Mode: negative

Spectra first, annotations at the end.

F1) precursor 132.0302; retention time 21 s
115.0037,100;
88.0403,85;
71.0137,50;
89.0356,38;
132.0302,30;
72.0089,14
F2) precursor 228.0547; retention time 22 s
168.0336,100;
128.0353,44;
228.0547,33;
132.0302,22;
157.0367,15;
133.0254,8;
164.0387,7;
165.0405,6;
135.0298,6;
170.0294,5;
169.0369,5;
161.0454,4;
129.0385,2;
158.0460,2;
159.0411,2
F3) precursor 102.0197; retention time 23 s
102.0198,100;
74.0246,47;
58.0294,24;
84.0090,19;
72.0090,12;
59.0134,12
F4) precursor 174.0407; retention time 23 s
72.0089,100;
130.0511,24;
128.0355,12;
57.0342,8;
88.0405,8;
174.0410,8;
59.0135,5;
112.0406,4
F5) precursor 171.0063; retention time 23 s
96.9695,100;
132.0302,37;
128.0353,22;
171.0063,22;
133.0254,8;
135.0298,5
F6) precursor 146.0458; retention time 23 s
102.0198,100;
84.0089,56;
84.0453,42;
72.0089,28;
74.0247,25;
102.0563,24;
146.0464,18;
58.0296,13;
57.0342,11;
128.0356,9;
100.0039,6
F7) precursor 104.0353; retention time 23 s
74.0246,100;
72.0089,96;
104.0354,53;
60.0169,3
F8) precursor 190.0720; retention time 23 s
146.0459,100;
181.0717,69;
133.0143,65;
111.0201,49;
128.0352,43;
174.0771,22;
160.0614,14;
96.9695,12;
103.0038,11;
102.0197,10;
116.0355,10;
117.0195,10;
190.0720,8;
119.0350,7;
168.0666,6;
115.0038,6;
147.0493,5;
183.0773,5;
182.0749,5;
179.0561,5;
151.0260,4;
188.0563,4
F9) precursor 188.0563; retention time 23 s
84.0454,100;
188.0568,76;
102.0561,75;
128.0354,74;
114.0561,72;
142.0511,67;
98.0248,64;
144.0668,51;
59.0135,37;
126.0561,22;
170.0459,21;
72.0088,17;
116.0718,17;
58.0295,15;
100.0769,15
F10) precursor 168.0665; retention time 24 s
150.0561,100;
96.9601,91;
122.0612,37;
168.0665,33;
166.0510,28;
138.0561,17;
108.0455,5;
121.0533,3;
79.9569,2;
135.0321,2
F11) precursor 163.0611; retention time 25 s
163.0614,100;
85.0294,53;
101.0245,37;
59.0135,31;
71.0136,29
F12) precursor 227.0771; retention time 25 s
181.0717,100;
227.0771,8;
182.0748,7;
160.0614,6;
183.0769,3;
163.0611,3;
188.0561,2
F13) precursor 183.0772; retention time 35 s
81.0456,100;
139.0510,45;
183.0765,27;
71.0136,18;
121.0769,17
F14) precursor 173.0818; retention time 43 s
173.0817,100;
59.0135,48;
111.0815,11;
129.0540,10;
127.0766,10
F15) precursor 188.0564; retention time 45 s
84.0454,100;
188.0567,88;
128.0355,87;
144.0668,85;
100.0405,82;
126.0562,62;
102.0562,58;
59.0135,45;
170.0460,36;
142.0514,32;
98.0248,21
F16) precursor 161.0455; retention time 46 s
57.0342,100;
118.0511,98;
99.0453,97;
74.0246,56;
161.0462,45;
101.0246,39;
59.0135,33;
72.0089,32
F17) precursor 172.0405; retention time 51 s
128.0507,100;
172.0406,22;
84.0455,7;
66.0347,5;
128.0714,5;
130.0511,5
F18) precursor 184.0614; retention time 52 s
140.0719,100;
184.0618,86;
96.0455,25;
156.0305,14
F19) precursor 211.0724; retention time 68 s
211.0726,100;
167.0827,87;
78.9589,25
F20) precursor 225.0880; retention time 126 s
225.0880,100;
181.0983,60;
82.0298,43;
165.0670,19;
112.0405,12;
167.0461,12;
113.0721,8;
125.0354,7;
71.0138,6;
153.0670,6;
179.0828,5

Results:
F1 (132.0302): The ion is C4H6NO4-. Class: Carboxylic acids and derivatives. Confidence 1.00.
Fragment ions: 71.0137: C3H3O2- loss of CH3NO2; 72.0089: C2H2NO2- loss of C2H4O2; 88.0403: C3H6NO2- loss of CO2; 115.0037: C4H3O4- loss of NH3; 132.0302: precursor
F2 (228.0547): Tentative composition C6H14NO6S-. Confidence 0.70.
Fragment ions: 128.0353: C5H6NO3- loss of CH8O3S; 132.0302: C4H6NO4- loss of C2H8O2S; 135.0298: C4H7O5- loss of C2H7NOS; 161.0454: C6H9O5- loss of H5NOS; 164.0387: C5H10NO3S- loss of CH2O2 + H2O; 165.0405: C5H9O6- loss of CH5NS; 168.0336: C4H10NO4S- loss of C2H4O2; 228.0547: precursor
F3 (102.0197): The ion is C3H4NO3-. Confidence 1.00.
Fragment ions: 58.0294: C2H4NO- loss of CO2; 59.0134: C2H3O2- loss of HNCO; 72.0090: C2H2NO2- loss of CH2O; 74.0246: C2H4NO2- loss of CO; 84.0090: C3H2NO2- loss of H2O; 102.0198: precursor
F4 (174.0407): The ion is C6H8NO5-.
Fragment ions: 57.0342: C3H5O- loss of C3H3NO4; 59.0135: C2H3O2- loss of C4H5NO3; 72.0089: C2H2NO2- loss of C4H6O3; 88.0405: C3H6NO2- loss of C3H2O3; 112.0406: C5H6NO2- loss of CH2O3; 128.0355: C5H6NO3- loss of CH2O2; 130.0511: C5H8NO3- loss of CO2; 174.0410: precursor
F5 (171.0063): The ion is C3H8O6P-.
Fragment ions: 96.9695: H2O4P- loss of C3H6O2; 171.0063: precursor
F6 (146.0458): The ion is C5H8NO4-.
Fragment ions: 57.0342: C3H5O- loss of C2H3NO3; 58.0296: C2H4NO- loss of C3H4O3; 72.0089: C2H2NO2- loss of C3H6O2; 74.0247: C2H4NO2- loss of C3H4O2; 84.0089: C3H2NO2- loss of C2H6O2; 84.0453: C4H6NO- loss of CH2O3; 100.0039: C3H2NO3- loss of C2H6O; 102.0198: C3H4NO3- loss of C2H4O; 102.0563: C4H8NO2- loss of CO2; 128.0356: C5H6NO3- loss of H2O; 146.0464: precursor
F7 (104.0353): Likely formula C3H7NO3 ([M-H]-, ion C3H6NO3-). Confidence 0.99.
Fragment ions: 72.0089: C2H2NO2- loss of CH4O; 74.0246: C2H4NO2- loss of CH2O; 104.0354: precursor
Chance of each structure for C3H7NO3 [M-H]-: SERINE, NC(CO)C(=O)O 0.48; 2,3-dihydroxypropanamide, NC(=O)C(O)CO 0.11; not listed 0.41
F8 (190.0720): The ion is C7H12NO5-.
Fragment ions: 102.0197: C3H4NO3- loss of C4H8O2; 103.0038: C3H3O4- loss of C4H9NO; 115.0038: C4H3O4- loss of C3H9NO; 116.0355: C4H6NO3- loss of C3H6O2; 117.0195: C4H5O4- loss of C3H7NO; 119.0350: C4H7O4- loss of C3H5NO; 128.0352: C5H6NO3- loss of C2H6O2; 133.0143: C4H5O5- loss of C3H7N; 146.0459: C5H8NO4- loss of C2H4O; 160.0614: C6H10NO4- loss of CH2O; 190.0720: precursor
F9 (188.0563): The ion is C7H10NO5-.
Fragment ions: 58.0295: C2H4NO- loss of C5H6O4; 59.0135: C2H3O2- loss of C5H7NO3; 72.0088: C2H2NO2- loss of C5H8O3; 84.0454: C4H6NO- loss of C3H4O4; 98.0248: C4H4NO2- loss of C3H6O3; 100.0769: C5H10NO- loss of C2O4; 102.0561: C4H8NO2- loss of C3H2O3; 114.0561: C5H8NO2- loss of C2H2O3; 116.0718: C5H10NO2- loss of C2O3; 126.0561: C6H8NO2- loss of CH2O3; 128.0354: C5H6NO3- loss of C2H4O2; 142.0511: C6H8NO3- loss of CH2O2; 144.0668: C6H10NO3- loss of CO2; 170.0459: C7H8NO4- loss of H2O; 188.0568: precursor
F10 (168.0665): The ion is C8H10NO3-.
Fragment ions: 108.0455: C6H6NO- loss of C2H4O2; 122.0612: C7H8NO- loss of CH2O2; 138.0561: C7H8NO2- loss of CH2O; 150.0561: C8H8NO2- loss of H2O; 168.0665: precursor
F11 (163.0611): The ion is C6H11O5-. Class: Organooxygen compounds.
Fragment ions: 59.0135: C2H3O2- loss of C4H8O3; 71.0136: C3H3O2- loss of C3H8O3; 85.0294: C4H5O2- loss of C2H6O3; 101.0245: C4H5O3- loss of C2H6O2; 163.0614: precursor
F12 (227.0771): The ion is C7H15O8-. Confidence 0.99.
Fragment ions: 181.0717: C6H13O6- loss of CH2O2; 227.0771: precursor
F13 (183.0772): Likely formula C8H12N2O3 ([M-H]-, ion C8H11N2O3-). Confidence 0.93.
Fragment ions: 71.0136: C3H3O2- loss of C5H8N2O; 81.0456: C4H5N2- loss of C4H6O3; 121.0769: C7H9N2- loss of CH2O3; 139.0510: C6H7N2O2- loss of C2H4O; 183.0765: precursor
F14 (173.0818): The ion is C8H13O4-.
Fragment ions: 59.0135: C2H3O2- loss of C6H10O2; 111.0815: C7H11O- loss of CH2O3; 127.0766: C7H11O2- loss of CH2O2; 173.0817: precursor
F15 (188.0564): The ion is C7H10NO5-.
Fragment ions: 59.0135: C2H3O2- loss of C5H7NO3; 84.0454: C4H6NO- loss of C3H4O4; 98.0248: C4H4NO2- loss of C3H6O3; 100.0405: C4H6NO2- loss of C3H4O3; 102.0562: C4H8NO2- loss of C3H2O3; 126.0562: C6H8NO2- loss of CH2O3; 128.0355: C5H6NO3- loss of C2H4O2; 142.0514: C6H8NO3- loss of CH2O2; 144.0668: C6H10NO3- loss of CO2; 170.0460: C7H8NO4- loss of H2O; 188.0567: precursor
F16 (161.0455): The ion is C6H9O5-. Confidence 1.00.
Fragment ions: 57.0342: C3H5O- loss of C3H4O4; 59.0135: C2H3O2- loss of C4H6O3; 99.0453: C5H7O2- loss of CH2O3; 101.0246: C4H5O3- loss of C2H4O2; 161.0462: precursor
F17 (172.0405): Likely formula C10H7NO2 ([M-H]-, ion C10H6NO2-).
Fragment ions: 128.0507: C9H6N- loss of CO2; 172.0406: precursor
Chance of each structure for C10H7NO2 [M-H]-: 4-quinolinecarboxylic acid, O=C(O)c1ccnc2ccccc12 0.14; 2-quinolinecarboxylic acid, O=C(O)c1ccc2ccccc2n1 0.05; Quinoline-3-carboxylic acid, O=C(O)c1cnc2ccccc2c1 0.04; not listed 0.77
F18 (184.0614): Likely formula C8H11NO4 ([M-H]-, ion C8H10NO4-).
Fragment ions: 96.0455: C5H6NO- loss of C3H4O3; 140.0719: C7H10NO2- loss of CO2; 156.0305: C6H6NO4- loss of C2H4; 184.0618: precursor
Chance of each structure for C8H11NO4 [M-H]-: Eglumegad, NC1(C(=O)O)CCC2C(C(=O)O)C21 0.28; 1-(2-oxopropanoyl)pyrrolidine-2-carboxylic acid, CC(=O)C(=O)N1CCCC1C(=O)O 0.04; not listed 0.68
F19 (211.0724): Likely formula C9H12N2O4 ([M-H]-, ion C9H11N2O4-).
Fragment ions: 167.0827: C8H11N2O2- loss of CO2; 211.0726: precursor
F20 (225.0880): The ion is C10H13N2O4-. Class: Carboxylic acids and derivatives. Confidence 1.00.
Fragment ions: 71.0138: C3H3O2- loss of C7H10N2O2; 82.0298: C4H4NO- loss of C6H9NO3; 112.0405: C5H6NO2- loss of C5H7NO2; 113.0721: C5H9N2O- loss of C5H4O3; 125.0354: C5H5N2O2- loss of C5H8O2; 153.0670: C7H9N2O2- loss of C3H4O2; 165.0670: C8H9N2O2- loss of C2H4O2; 167.0461: C7H7N2O3- loss of C3H6O; 179.0828: C9H11N2O2- loss of CH2O2; 181.0983: C9H13N2O2- loss of CO2; 225.0880: precursor
